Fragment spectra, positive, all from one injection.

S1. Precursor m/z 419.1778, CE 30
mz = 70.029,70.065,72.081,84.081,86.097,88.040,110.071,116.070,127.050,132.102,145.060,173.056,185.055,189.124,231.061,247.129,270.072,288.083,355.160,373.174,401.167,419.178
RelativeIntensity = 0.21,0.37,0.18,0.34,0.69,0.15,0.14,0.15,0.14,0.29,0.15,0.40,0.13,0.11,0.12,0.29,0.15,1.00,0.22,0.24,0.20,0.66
ion = C3H4NO+,C4H8N+,C4H10N+,C5H10N+,C5H12N+,C3H6NO2+,C5H8N3+,C5H10NO2+,C5H7N2O2+,C6H14NO2+,C5H9N2O3+,C6H9N2O4+,C7H9N2O4+,C8H17N2O3+,C8H11N2O6+,C10H19N2O5+,C10H12N3O6+,C10H14N3O7+,C15H23N4O6+ (loss of CH2O2 + H2O),-,C16H25N4O8+ (loss of H2O),C16H27N4O9+ (precursor)
Assignment: Likely formula C16H26N4O9 ([M+H]+, ion C16H27N4O9+). Likely class: Polypeptides. Eluted at 272 s.

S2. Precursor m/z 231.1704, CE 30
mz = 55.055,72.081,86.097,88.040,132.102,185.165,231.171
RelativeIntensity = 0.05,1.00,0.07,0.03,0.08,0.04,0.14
ion = C4H7+,C4H10N+,C5H12N+,-,C6H14NO2+ (loss of C5H9NO),-,C11H23N2O3+ (precursor)
Assignment: The ion is C11H23N2O3+. Likely class: Carboxylic acids and derivatives. Eluted at 272 s.

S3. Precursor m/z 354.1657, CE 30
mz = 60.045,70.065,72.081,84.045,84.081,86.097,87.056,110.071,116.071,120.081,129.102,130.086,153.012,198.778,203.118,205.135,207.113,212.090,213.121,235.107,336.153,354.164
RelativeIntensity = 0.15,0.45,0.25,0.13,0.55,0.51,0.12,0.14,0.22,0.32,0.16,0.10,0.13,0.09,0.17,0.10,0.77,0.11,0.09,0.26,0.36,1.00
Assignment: Unassigned. Eluted at 272 s.

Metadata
Mass spectrometer: Thermo Q Exactive Orbitrap
Sample: run type: pooled QC; chromatography: Reversed phase; Thermo Hypersil GOLD aQ (100 x 2.1mm,1.9um); material: Feces
Title: An anaerobic pathogen operates oxidative metabolism to colonize the inflamed intestine
Accession: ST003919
